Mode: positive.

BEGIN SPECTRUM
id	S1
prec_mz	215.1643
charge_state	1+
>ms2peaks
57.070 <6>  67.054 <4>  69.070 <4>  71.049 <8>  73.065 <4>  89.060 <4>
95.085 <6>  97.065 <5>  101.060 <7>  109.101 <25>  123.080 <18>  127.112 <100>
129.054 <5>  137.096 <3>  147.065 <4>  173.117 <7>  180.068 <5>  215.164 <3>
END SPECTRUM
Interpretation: Likely formula C12H22O3 ([M+H]+, ion C12H23O3+). Observed at 131 s.
Assigned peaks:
- 215.164: C12H23O3+ (precursor)
- 173.117: C9H17O3+ (C3H6 lost)
- 129.054: C6H9O3+ (C6H14 lost)
- 127.112: C8H15O+ (C4H8O2 lost)
- 109.101: C8H13+
- 101.060: C5H9O2+
- 97.065: C6H9O+
- 95.085: C7H11+
- 73.065: C4H9O+
- 71.049: C4H7O+
- 67.054: C5H7+
- 57.070: C4H9+

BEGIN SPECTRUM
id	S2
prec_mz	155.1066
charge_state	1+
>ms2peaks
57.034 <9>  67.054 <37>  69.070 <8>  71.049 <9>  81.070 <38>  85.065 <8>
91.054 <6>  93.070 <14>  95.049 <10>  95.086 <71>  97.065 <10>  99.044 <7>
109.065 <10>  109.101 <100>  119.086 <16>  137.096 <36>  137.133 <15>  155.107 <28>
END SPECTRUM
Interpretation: Likely formula C9H14O2 ([M+H]+, ion C9H15O2+). Observed at 134 s.
Possible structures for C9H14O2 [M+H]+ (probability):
- 5-pent-1-enyloxolan-2-one, CCCC=CC1CCC(=O)O1: 0.18
- other: 0.82
Assigned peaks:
- 155.107: C9H15O2+ (precursor)
- 137.096: C9H13O+ (H2O lost)
- 119.086: C9H11+ (2 H2O lost)
- 109.101: C8H13+ (CH2O2 lost)
- 109.065: C7H9O+ (C2H6O lost)
- 99.044: C5H7O2+ (C4H8 lost)
- 97.065: C6H9O+ (C3H6O lost)
- 95.086: C7H11+ (C2H4O2 lost)
- 95.049: C6H7O+ (C3H8O lost)
- 93.070: C7H9+ (C2H6O2 lost)
- 91.054: C7H7+ (C2H8O2 lost)
- 85.065: C5H9O+ (C4H6O lost)
- 81.070: C6H9+ (C3H6O2 lost)
- 71.049: C4H7O+ (C5H8O lost)
- 69.070: C5H9+ (C4H6O2 lost)
- 67.054: C5H7+ (C4H8O2 lost)
- 57.034: C3H5O+ (C6H10O lost)

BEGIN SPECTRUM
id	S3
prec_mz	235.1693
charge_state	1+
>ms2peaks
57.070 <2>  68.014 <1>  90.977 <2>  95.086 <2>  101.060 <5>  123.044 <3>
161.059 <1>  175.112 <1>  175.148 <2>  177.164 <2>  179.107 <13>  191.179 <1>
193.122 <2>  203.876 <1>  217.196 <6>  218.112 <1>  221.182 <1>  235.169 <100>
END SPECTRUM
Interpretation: Likely formula C15H22O2 ([M+H]+, ion C15H23O2+). Observed at 137 s.
Possible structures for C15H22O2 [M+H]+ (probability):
- 3,5-Ditert-butyl-4-hydroxybenzaldehyde, CC(C)(C)c1cc(C=O)cc(C(C)(C)C)c1O: 0.36
- 3,5-Di-tert-butylsalicylaldehyde, CC(C)(C)c1cc(C=O)c(O)c(C(C)(C)C)c1: 0.07
- other: 0.57
Assigned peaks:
- 235.169: C15H23O2+ (precursor)
- 193.122: C12H17O2+ (C3H6 lost)
- 191.179: C14H23+ (CO2 lost)
- 179.107: C11H15O2+ (C4H8 lost)
- 177.164: C13H21+ (C2H2O2 lost)
- 175.148: C13H19+ (C2H4O2 lost)
- 175.112: C12H15O+ (C3H8O lost)
- 123.044: C7H7O2+
- 101.060: C5H9O2+
- 95.086: C7H11+
- 57.070: C4H9+

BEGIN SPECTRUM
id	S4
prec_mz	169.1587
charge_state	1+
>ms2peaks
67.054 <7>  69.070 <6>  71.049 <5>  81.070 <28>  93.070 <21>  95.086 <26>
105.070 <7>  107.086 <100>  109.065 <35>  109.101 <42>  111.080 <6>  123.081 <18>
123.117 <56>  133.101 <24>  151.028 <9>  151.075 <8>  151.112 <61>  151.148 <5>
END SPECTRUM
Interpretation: Likely formula C11H20O ([M+H]+, ion C11H21O+). Observed at 397 s.
Assigned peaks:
- 151.148: C11H19+ (H2O lost)
- 123.117: C9H15+ (C2H6O lost)
- 111.080: C7H11O+ (C4H10 lost)
- 109.101: C8H13+ (C3H8O lost)
- 107.086: C8H11+ (C3H10O lost)
- 95.086: C7H11+ (C4H10O lost)
- 81.070: C6H9+ (C5H12O lost)
- 71.049: C4H7O+ (C7H14 lost)
- 69.070: C5H9+
- 67.054: C5H7+

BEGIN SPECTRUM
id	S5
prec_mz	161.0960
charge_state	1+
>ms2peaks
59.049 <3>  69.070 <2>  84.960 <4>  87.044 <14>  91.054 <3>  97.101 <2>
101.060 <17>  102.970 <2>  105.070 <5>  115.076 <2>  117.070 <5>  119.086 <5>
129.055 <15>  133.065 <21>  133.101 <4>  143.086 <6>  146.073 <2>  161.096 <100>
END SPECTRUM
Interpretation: Ion formula C11H13O+; adduct and structure open. Observed at 136 s.
Assigned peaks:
- 161.096: C11H13O+ (precursor)
- 143.086: C11H11+ (H2O lost)
- 133.101: C10H13+ (CO lost)
- 133.065: C9H9O+ (C2H4 lost)
- 119.086: C9H11+ (C2H2O lost)
- 117.070: C9H9+ (C2H4O lost)
- 105.070: C8H9+ (C3H4O lost)
- 91.054: C7H7+ (C4H6O lost)
- 69.070: C5H9+ (C6H4O lost)
- 59.049: C3H7O+

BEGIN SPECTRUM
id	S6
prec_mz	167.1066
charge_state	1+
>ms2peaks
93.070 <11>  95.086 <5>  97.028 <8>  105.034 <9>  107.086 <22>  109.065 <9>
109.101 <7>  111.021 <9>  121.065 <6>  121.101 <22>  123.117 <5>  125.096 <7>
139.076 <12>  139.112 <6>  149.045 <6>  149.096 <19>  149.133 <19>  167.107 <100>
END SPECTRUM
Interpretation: Ion formula C10H15O2+; adduct and structure open. Possibly formed in the source. Observed at 136 s.
Assigned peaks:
- 167.107: C10H15O2+ (precursor)
- 149.096: C10H13O+ (H2O lost)
- 139.112: C9H15O+ (CO lost)
- 139.076: C8H11O2+ (C2H4 lost)
- 125.096: C8H13O+ (C2H2O lost)
- 123.117: C9H15+ (CO2 lost)
- 121.101: C9H13+ (CH2O2 lost)
- 121.065: C8H9O+ (C2H6O lost)
- 109.101: C8H13+ (C2H2O2 lost)
- 109.065: C7H9O+ (C3H6O lost)
- 107.086: C8H11+ (C2H4O2 lost)
- 105.034: C7H5O+ (C3H10O lost)
- 97.028: C5H5O2+ (C5H10 lost)
- 95.086: C7H11+ (C3H4O2 lost)
- 93.070: C7H9+ (C3H6O2 lost)

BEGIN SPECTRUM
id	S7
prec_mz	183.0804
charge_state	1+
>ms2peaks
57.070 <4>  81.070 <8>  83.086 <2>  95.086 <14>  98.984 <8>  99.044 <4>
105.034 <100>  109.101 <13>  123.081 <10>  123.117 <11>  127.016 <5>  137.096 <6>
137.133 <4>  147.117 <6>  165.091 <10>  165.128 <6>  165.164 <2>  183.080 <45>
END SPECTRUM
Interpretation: Likely formula C13H10O ([M+H]+, ion C13H11O+). Observed at 160 s.
Possible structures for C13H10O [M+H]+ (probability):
- Benzophenone, O=C(c1ccccc1)c1ccccc1: 0.36
- other: 0.64
Assigned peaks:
- 183.080: C13H11O+ (precursor)
- 105.034: C7H5O+ (C6H6 lost)

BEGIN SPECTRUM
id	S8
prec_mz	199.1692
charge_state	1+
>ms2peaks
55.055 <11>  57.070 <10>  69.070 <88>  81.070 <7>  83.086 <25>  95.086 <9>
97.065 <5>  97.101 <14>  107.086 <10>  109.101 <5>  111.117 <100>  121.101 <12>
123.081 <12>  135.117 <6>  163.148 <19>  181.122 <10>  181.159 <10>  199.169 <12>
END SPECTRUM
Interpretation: Likely formula C12H22O2 ([M+H]+, ion C12H23O2+). Observed at 151 s.
Assigned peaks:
- 199.169: C12H23O2+ (precursor)
- 181.159: C12H21O+ (H2O lost)
- 163.148: C12H19+ (2 H2O lost)
- 135.117: C10H15+ (C2H8O2 lost)
- 121.101: C9H13+ (C3H10O2 lost)
- 111.117: C8H15+ (C4H8O2 lost)
- 109.101: C8H13+ (C4H10O2 lost)
- 107.086: C8H11+ (C4H12O2 lost)
- 97.101: C7H13+
- 97.065: C6H9O+
- 95.086: C7H11+
- 83.086: C6H11+
- 81.070: C6H9+
- 69.070: C5H9+
- 57.070: C4H9+
- 55.055: C4H7+

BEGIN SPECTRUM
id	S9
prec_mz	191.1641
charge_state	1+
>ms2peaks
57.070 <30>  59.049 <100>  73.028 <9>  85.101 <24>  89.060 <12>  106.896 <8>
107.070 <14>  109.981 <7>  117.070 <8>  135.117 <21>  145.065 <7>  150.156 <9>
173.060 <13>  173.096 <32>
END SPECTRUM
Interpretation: Likely formula C10H22O3 ([M+H]+, ion C10H23O3+). Observed at 157 s.
Assigned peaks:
- 107.070: C4H11O3+ (C6H12 lost)
- 89.060: C4H9O2+
- 85.101: C6H13+
- 73.028: C3H5O2+
- 59.049: C3H7O+
- 57.070: C4H9+

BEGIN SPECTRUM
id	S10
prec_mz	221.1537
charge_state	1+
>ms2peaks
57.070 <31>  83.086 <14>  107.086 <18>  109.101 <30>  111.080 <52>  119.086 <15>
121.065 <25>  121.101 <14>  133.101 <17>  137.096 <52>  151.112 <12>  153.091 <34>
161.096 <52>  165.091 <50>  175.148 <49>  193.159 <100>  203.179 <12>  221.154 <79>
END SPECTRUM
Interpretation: Ion formula C14H21O2+; adduct and structure open. Observed at 402 s.
Assigned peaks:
- 221.154: C14H21O2+ (precursor)
- 193.159: C13H21O+ (CO lost)
- 175.148: C13H19+ (CH2O2 lost)
- 165.091: C10H13O2+ (C4H8 lost)
- 161.096: C11H13O+ (C3H8O lost)
- 153.091: C9H13O2+ (C5H8 lost)
- 151.112: C10H15O+ (C4H6O lost)
- 137.096: C9H13O+ (C5H8O lost)
- 133.101: C10H13+ (C4H8O2 lost)
- 121.101: C9H13+
- 121.065: C8H9O+
- 119.086: C9H11+
- 111.080: C7H11O+
- 109.101: C8H13+
- 107.086: C8H11+
- 83.086: C6H11+
- 57.070: C4H9+

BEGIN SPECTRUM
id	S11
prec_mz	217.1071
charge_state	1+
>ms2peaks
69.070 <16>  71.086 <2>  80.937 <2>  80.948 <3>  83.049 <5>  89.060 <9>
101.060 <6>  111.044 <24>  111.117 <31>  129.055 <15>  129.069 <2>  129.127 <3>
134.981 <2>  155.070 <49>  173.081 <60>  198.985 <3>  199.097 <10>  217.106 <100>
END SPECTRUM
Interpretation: Likely formula C10H16O5 ([M+H]+, ion C10H17O5+). Observed at 157 s.
Possible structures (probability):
- Lactone G (AA-DEG), O=C1CCCCC(=O)OCCOCCO1 as [M+H]+: 0.48
- bis(2-hydroxyethyl) hexanedioate, O=C(CCCCC(=O)OCCO)OCCO as [M+H-H2O]+: 0.08
- other: 0.44
Assigned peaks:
- 217.106: C10H17O5+ (precursor)
- 199.097: C10H15O4+ (H2O lost)
- 173.081: C8H13O4+ (C2H4O lost)
- 155.070: C8H11O3+ (C2H6O2 lost)
- 129.127: C8H17O+ (C2O4 lost)
- 129.055: C6H9O3+ (C4H8O2 lost)
- 111.117: C8H15+
- 111.044: C6H7O2+
- 101.060: C5H9O2+
- 89.060: C4H9O2+
- 83.049: C5H7O+
- 69.070: C5H9+

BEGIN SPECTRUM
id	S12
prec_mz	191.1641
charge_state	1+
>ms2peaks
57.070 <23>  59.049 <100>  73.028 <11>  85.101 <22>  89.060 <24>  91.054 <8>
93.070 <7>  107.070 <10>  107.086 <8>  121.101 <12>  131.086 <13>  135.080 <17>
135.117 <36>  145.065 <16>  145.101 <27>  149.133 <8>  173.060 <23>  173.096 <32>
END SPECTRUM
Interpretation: Likely formula C10H22O3 ([M+H]+, ion C10H23O3+). Observed at 136 s.
Assigned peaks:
- 121.101: C9H13+ (CH10O3 lost)
- 107.086: C8H11+ (C2H12O3 lost)
- 107.070: C4H11O3+ (C6H12 lost)
- 93.070: C7H9+ (C3H14O3 lost)
- 89.060: C4H9O2+
- 85.101: C6H13+
- 73.028: C3H5O2+
- 59.049: C3H7O+
- 57.070: C4H9+

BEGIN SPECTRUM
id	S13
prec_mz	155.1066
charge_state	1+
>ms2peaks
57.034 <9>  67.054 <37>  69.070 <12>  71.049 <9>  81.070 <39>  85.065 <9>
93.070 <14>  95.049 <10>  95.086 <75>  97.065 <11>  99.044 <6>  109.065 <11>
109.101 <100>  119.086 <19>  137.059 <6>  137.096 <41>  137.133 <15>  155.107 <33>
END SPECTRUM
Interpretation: Ion formula C9H15O2+; adduct and structure open. Observed at 156 s.
Assigned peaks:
- 155.107: C9H15O2+ (precursor)
- 137.096: C9H13O+ (H2O lost)
- 119.086: C9H11+ (2 H2O lost)
- 109.101: C8H13+ (CH2O2 lost)
- 109.065: C7H9O+ (C2H6O lost)
- 99.044: C5H7O2+ (C4H8 lost)
- 97.065: C6H9O+ (C3H6O lost)
- 95.086: C7H11+ (C2H4O2 lost)
- 95.049: C6H7O+ (C3H8O lost)
- 93.070: C7H9+ (C2H6O2 lost)
- 85.065: C5H9O+ (C4H6O lost)
- 81.070: C6H9+ (C3H6O2 lost)
- 71.049: C4H7O+ (C5H8O lost)
- 69.070: C5H9+ (C4H6O2 lost)
- 67.054: C5H7+ (C4H8O2 lost)
- 57.034: C3H5O+ (C6H10O lost)

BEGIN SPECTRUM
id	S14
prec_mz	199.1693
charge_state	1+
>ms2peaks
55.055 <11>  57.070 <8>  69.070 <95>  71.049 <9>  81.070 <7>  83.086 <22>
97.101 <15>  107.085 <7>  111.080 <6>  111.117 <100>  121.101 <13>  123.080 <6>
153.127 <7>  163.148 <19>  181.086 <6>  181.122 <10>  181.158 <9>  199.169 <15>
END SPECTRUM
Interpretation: Likely formula C12H22O2 ([M+H]+, ion C12H23O2+). Observed at 130 s.
Assigned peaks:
- 199.169: C12H23O2+ (precursor)
- 181.158: C12H21O+ (H2O lost)
- 163.148: C12H19+ (2 H2O lost)
- 153.127: C10H17O+ (C2H6O lost)
- 121.101: C9H13+ (C3H10O2 lost)
- 111.117: C8H15+ (C4H8O2 lost)
- 111.080: C7H11O+ (C5H12O lost)
- 107.085: C8H11+ (C4H12O2 lost)
- 97.101: C7H13+
- 83.086: C6H11+
- 81.070: C6H9+
- 71.049: C4H7O+
- 69.070: C5H9+
- 57.070: C4H9+
- 55.055: C4H7+

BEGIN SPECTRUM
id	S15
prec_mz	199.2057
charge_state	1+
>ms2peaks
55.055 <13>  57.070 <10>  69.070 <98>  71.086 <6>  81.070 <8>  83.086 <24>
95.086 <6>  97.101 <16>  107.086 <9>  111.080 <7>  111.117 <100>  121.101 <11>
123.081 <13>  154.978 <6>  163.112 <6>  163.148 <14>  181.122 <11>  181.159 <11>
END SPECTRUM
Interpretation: Likely formula C13H26O ([M+H]+, ion C13H27O+). Observed at 395 s.
Assigned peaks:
- 111.117: C8H15+ (C5H12O lost)
- 97.101: C7H13+
- 95.086: C7H11+
- 83.086: C6H11+
- 81.070: C6H9+
- 71.086: C5H11+
- 69.070: C5H9+
- 57.070: C4H9+
- 55.055: C4H7+

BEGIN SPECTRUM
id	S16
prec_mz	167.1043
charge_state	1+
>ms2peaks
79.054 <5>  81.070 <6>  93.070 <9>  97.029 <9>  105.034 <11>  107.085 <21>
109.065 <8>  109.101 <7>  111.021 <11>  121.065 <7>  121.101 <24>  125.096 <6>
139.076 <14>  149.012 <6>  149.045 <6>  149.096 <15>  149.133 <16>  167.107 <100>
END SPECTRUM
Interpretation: Ion formula C10H15O2+; adduct and structure open. Observed at 157 s.
Assigned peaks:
- 167.107: C10H15O2+ (precursor)
- 149.096: C10H13O+ (H2O lost)
- 139.076: C8H11O2+ (C2H4 lost)
- 125.096: C8H13O+ (C2H2O lost)
- 121.101: C9H13+ (CH2O2 lost)
- 121.065: C8H9O+ (C2H6O lost)
- 109.101: C8H13+ (C2H2O2 lost)
- 109.065: C7H9O+ (C3H6O lost)
- 107.085: C8H11+ (C2H4O2 lost)
- 105.034: C7H5O+ (C3H10O lost)
- 97.029: C5H5O2+ (C5H10 lost)
- 93.070: C7H9+ (C3H6O2 lost)
- 81.070: C6H9+ (C4H6O2 lost)
- 79.054: C6H7+ (C4H8O2 lost)

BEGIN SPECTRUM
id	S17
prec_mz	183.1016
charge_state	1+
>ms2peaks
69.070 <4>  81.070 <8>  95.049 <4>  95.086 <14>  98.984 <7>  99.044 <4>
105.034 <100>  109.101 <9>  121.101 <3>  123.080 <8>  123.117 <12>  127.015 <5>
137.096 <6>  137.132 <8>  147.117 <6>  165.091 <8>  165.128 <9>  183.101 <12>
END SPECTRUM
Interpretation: Likely formula C10H14O3 ([M+H]+, ion C10H15O3+). Observed at 141 s.
Assigned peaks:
- 183.101: C10H15O3+ (precursor)
- 165.091: C10H13O2+ (H2O lost)
- 137.096: C9H13O+ (CH2O2 lost)
- 123.080: C8H11O+ (C2H4O2 lost)
- 109.101: C8H13+ (C2H2O3 lost)
- 105.034: C7H5O+ (C3H10O2 lost)
- 99.044: C5H7O2+ (C5H8O lost)
- 95.086: C7H11+ (C3H4O3 lost)
- 95.049: C6H7O+ (C4H8O2 lost)
- 81.070: C6H9+

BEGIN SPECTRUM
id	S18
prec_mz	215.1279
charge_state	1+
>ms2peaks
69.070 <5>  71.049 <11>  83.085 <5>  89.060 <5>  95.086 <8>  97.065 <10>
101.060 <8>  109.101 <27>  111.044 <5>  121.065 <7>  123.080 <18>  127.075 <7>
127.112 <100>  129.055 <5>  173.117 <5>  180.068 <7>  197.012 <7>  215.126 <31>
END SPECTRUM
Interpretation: Likely formula C11H18O4 ([M+H]+, ion C11H19O4+). Observed at 400 s.
Assigned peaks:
- 215.126: C11H19O4+ (precursor)
- 173.117: C9H17O3+ (C2H2O lost)
- 129.055: C6H9O3+ (C5H10O lost)
- 127.112: C8H15O+ (C3H4O3 lost)
- 127.075: C7H11O2+ (C4H8O2 lost)
- 123.080: C8H11O+ (C3H8O3 lost)
- 121.065: C8H9O+ (C3H10O3 lost)
- 111.044: C6H7O2+
- 109.101: C8H13+
- 101.060: C5H9O2+
- 97.065: C6H9O+
- 95.086: C7H11+
- 89.060: C4H9O2+
- 83.085: C6H11+
- 71.049: C4H7O+
- 69.070: C5H9+

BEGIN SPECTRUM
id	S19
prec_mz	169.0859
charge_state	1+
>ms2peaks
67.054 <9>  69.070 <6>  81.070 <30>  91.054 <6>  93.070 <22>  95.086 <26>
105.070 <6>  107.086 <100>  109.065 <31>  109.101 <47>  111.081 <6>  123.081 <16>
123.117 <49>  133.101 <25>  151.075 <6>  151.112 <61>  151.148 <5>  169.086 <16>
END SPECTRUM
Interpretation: Likely formula C9H12O3 ([M+H]+, ion C9H13O3+). Observed at 144 s.
Assigned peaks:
- 169.086: C9H13O3+ (precursor)
- 151.075: C9H11O2+ (H2O lost)
- 123.081: C8H11O+ (CH2O2 lost)
- 111.081: C7H11O+ (C2H2O2 lost)
- 109.065: C7H9O+ (C2H4O2 lost)
- 107.086: C8H11+ (CH2O3 lost)
- 105.070: C8H9+ (CH2O2 + H2O lost)
- 95.086: C7H11+ (C2H2O3 lost)
- 93.070: C7H9+ (C2H4O3 lost)
- 91.054: C7H7+ (C2H6O3 lost)
- 81.070: C6H9+ (C3H4O3 lost)
- 69.070: C5H9+
- 67.054: C5H7+

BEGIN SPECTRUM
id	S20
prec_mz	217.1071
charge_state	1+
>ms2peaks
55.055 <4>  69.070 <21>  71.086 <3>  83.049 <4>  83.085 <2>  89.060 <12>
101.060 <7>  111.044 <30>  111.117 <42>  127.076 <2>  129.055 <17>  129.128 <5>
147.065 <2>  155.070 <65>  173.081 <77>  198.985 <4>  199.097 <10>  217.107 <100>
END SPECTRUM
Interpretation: Tentative composition C10H17O5+. Observed at 135 s.
Assigned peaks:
- 217.107: C10H17O5+ (precursor)
- 199.097: C10H15O4+ (H2O lost)
- 173.081: C8H13O4+ (C2H4O lost)
- 155.070: C8H11O3+ (C2H6O2 lost)
- 129.128: C8H17O+ (C2O4 lost)
- 129.055: C6H9O3+ (C4H8O2 lost)
- 111.117: C8H15+
- 111.044: C6H7O2+
- 101.060: C5H9O2+
- 89.060: C4H9O2+
- 83.049: C5H7O+
- 71.086: C5H11+
- 69.070: C5H9+
- 55.055: C4H7+

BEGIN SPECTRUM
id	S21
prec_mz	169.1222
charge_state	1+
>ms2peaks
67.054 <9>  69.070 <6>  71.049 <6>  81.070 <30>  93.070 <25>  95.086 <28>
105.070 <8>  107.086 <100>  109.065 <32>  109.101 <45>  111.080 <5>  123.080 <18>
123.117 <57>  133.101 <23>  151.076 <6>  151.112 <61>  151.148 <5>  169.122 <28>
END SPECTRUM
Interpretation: Ion formula C10H17O2+; adduct and structure open. Observed at 135 s.
Assigned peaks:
- 169.122: C10H17O2+ (precursor)
- 151.112: C10H15O+ (H2O lost)
- 133.101: C10H13+ (2 H2O lost)
- 123.117: C9H15+ (CH2O2 lost)
- 123.080: C8H11O+ (C2H6O lost)
- 111.080: C7H11O+ (C3H6O lost)
- 109.101: C8H13+ (C2H4O2 lost)
- 109.065: C7H9O+ (C3H8O lost)
- 107.086: C8H11+ (C2H6O2 lost)
- 105.070: C8H9+ (C2H8O2 lost)
- 95.086: C7H11+ (C3H6O2 lost)
- 93.070: C7H9+ (C3H8O2 lost)
- 81.070: C6H9+ (C4H8O2 lost)
- 71.049: C4H7O+ (C6H10O lost)
- 69.070: C5H9+
- 67.054: C5H7+

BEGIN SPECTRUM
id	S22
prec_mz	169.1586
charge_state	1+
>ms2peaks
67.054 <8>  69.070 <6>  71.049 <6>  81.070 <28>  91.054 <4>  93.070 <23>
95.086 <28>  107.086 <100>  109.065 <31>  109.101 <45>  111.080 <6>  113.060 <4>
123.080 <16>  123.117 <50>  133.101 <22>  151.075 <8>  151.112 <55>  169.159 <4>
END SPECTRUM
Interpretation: Likely formula C11H20O ([M+H]+, ion C11H21O+). Observed at 147 s.
Assigned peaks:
- 169.159: C11H21O+ (precursor)
- 123.117: C9H15+ (C2H6O lost)
- 111.080: C7H11O+ (C4H10 lost)
- 109.101: C8H13+ (C3H8O lost)
- 107.086: C8H11+ (C3H10O lost)
- 95.086: C7H11+ (C4H10O lost)
- 81.070: C6H9+ (C5H12O lost)
- 71.049: C4H7O+ (C7H14 lost)
- 69.070: C5H9+
- 67.054: C5H7+

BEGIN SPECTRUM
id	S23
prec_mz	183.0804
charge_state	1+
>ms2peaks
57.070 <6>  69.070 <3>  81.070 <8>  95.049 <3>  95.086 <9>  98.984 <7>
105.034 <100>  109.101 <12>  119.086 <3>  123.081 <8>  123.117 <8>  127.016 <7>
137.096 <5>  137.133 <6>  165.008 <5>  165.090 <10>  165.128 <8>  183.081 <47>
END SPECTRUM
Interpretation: Likely formula C13H10O ([M+H]+, ion C13H11O+). Observed at 181 s.
Possible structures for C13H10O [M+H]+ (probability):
- Benzophenone, O=C(c1ccccc1)c1ccccc1: 0.36
- other: 0.64
Assigned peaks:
- 183.081: C13H11O+ (precursor)
- 105.034: C7H5O+ (C6H6 lost)

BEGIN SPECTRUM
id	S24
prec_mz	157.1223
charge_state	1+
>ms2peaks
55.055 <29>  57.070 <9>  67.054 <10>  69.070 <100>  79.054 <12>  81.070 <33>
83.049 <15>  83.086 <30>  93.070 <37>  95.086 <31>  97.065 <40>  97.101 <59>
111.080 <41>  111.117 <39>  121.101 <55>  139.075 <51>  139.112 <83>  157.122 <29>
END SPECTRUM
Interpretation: Likely formula C9H16O2 ([M+H]+, ion C9H17O2+). Likely class: Lactones. Observed at 128 s.
Possible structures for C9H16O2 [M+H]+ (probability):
- Delta-nonalactone, CCCCC1CCCC(=O)O1: 0.10
- Allyl hexanoate, C=CCOC(=O)CCCCC: 0.08
- Hept-trans-2-en-1-yl acetate, CCCCC=CCOC(C)=O: 0.06
- 8-ethyloxocan-2-one, CCC1CCCCCC(=O)O1: 0.06
- -Nonanolactone, CCCCCC1CCC(=O)O1: 0.05
- other: 0.65
Assigned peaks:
- 157.122: C9H17O2+ (precursor)
- 139.112: C9H15O+ (H2O lost)
- 121.101: C9H13+ (2 H2O lost)
- 111.117: C8H15+ (CH2O2 lost)
- 111.080: C7H11O+ (C2H6O lost)
- 97.101: C7H13+ (C2H4O2 lost)
- 97.065: C6H9O+ (C3H8O lost)
- 95.086: C7H11+ (C2H6O2 lost)
- 93.070: C7H9+ (C2H8O2 lost)
- 83.086: C6H11+ (C3H6O2 lost)
- 83.049: C5H7O+ (C4H10O lost)
- 81.070: C6H9+ (C3H8O2 lost)
- 79.054: C6H7+ (C3H10O2 lost)
- 69.070: C5H9+ (C4H8O2 lost)
- 67.054: C5H7+ (C4H10O2 lost)
- 57.070: C4H9+
- 55.055: C4H7+

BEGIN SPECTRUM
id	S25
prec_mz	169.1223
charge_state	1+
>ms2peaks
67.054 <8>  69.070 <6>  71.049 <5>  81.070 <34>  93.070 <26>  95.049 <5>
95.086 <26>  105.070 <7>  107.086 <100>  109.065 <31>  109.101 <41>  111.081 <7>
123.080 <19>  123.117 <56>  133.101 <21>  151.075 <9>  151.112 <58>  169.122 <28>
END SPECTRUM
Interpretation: Likely formula C10H16O2 ([M+H]+, ion C10H17O2+). Observed at 156 s.
Assigned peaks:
- 169.122: C10H17O2+ (precursor)
- 151.112: C10H15O+ (H2O lost)
- 133.101: C10H13+ (2 H2O lost)
- 123.117: C9H15+ (CH2O2 lost)
- 123.080: C8H11O+ (C2H6O lost)
- 111.081: C7H11O+ (C3H6O lost)
- 109.101: C8H13+ (C2H4O2 lost)
- 109.065: C7H9O+ (C3H8O lost)
- 107.086: C8H11+ (C2H6O2 lost)
- 105.070: C8H9+ (C2H8O2 lost)
- 95.086: C7H11+ (C3H6O2 lost)
- 95.049: C6H7O+ (C4H10O lost)
- 93.070: C7H9+ (C3H8O2 lost)
- 81.070: C6H9+ (C4H8O2 lost)
- 71.049: C4H7O+ (C6H10O lost)
- 69.070: C5H9+
- 67.054: C5H7+

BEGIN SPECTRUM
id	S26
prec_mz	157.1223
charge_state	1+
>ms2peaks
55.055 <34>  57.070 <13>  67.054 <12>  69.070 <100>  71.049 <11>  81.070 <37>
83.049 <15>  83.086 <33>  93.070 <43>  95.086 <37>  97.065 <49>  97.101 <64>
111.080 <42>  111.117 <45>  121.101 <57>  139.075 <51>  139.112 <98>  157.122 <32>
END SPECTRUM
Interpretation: Likely formula C9H16O2 ([M+H]+, ion C9H17O2+). Likely class: Lactones. Observed at 149 s.
Possible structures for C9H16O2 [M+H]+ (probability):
- Hept-trans-2-en-1-yl acetate, CCCCC=CCOC(C)=O: 0.03
- hex-2-en-1-yl propanoate, CCCC=CCOC(=O)CC: 0.03
- Delta-nonalactone, CCCCC1CCCC(=O)O1: 0.03
- Allyl hexanoate, C=CCOC(=O)CCCCC: 0.03
- other: 0.88
Assigned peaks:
- 157.122: C9H17O2+ (precursor)
- 139.112: C9H15O+ (H2O lost)
- 121.101: C9H13+ (2 H2O lost)
- 111.117: C8H15+ (CH2O2 lost)
- 111.080: C7H11O+ (C2H6O lost)
- 97.101: C7H13+ (C2H4O2 lost)
- 97.065: C6H9O+ (C3H8O lost)
- 95.086: C7H11+ (C2H6O2 lost)
- 93.070: C7H9+ (C2H8O2 lost)
- 83.086: C6H11+ (C3H6O2 lost)
- 83.049: C5H7O+ (C4H10O lost)
- 81.070: C6H9+ (C3H8O2 lost)
- 71.049: C4H7O+ (C5H10O lost)
- 69.070: C5H9+ (C4H8O2 lost)
- 67.054: C5H7+ (C4H10O2 lost)
- 57.070: C4H9+
- 55.055: C4H7+

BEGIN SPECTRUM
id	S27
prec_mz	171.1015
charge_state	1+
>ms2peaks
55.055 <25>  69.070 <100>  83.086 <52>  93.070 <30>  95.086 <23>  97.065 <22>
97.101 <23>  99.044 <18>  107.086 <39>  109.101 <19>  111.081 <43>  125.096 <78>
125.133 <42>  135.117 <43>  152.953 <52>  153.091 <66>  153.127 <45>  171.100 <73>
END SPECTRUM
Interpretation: Ion formula C9H15O3+; adduct and structure open. Observed at 388 s.
Assigned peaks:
- 153.091: C9H13O2+ (H2O lost)
- 125.096: C8H13O+ (CH2O2 lost)
- 111.081: C7H11O+ (C2H4O2 lost)
- 109.101: C8H13+ (CH2O3 lost)
- 107.086: C8H11+ (CH2O2 + H2O lost)
- 99.044: C5H7O2+ (C4H8O lost)
- 97.101: C7H13+ (C2H2O3 lost)
- 97.065: C6H9O+ (C3H6O2 lost)
- 95.086: C7H11+ (C2H4O3 lost)
- 93.070: C7H9+ (C2H6O3 lost)
- 83.086: C6H11+ (C3H4O3 lost)
- 69.070: C5H9+
- 55.055: C4H7+

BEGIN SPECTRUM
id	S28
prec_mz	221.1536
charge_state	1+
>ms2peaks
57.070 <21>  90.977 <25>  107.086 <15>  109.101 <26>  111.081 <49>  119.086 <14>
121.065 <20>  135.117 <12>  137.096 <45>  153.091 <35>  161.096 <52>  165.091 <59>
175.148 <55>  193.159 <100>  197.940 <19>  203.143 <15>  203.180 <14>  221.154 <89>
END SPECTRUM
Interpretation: Ion formula C14H21O2+; adduct and structure open. Observed at 135 s.
Assigned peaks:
- 221.154: C14H21O2+ (precursor)
- 203.143: C14H19O+ (H2O lost)
- 193.159: C13H21O+ (CO lost)
- 175.148: C13H19+ (CH2O2 lost)
- 165.091: C10H13O2+ (C4H8 lost)
- 161.096: C11H13O+ (C3H8O lost)
- 153.091: C9H13O2+ (C5H8 lost)
- 137.096: C9H13O+ (C5H8O lost)
- 135.117: C10H15+ (C4H6O2 lost)
- 121.065: C8H9O+
- 119.086: C9H11+
- 111.081: C7H11O+
- 109.101: C8H13+
- 107.086: C8H11+
- 57.070: C4H9+

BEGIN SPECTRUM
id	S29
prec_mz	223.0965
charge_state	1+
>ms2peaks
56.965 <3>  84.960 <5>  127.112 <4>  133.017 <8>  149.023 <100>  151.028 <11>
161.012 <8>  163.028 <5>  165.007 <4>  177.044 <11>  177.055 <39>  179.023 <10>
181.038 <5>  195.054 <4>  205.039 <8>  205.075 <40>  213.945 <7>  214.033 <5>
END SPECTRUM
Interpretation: Likely formula C12H14O4 ([M+H]+, ion C12H15O4+). Observed at 381 s.
Possible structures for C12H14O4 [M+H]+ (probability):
- Diethyl phthalate, CCOC(=O)c1ccccc1C(=O)OCC: 0.35
- other: 0.65
Assigned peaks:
- 177.055: C10H9O3+ (C2H6O lost)
- 149.023: C8H5O3+ (C4H10O lost)

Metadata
MS platform: Q Exactive HF
Method: positive mode LC-MS/MS, Q Exactive HF
Run type: blank
Project: DOM Interlab-LCMS 2021 - Lab24
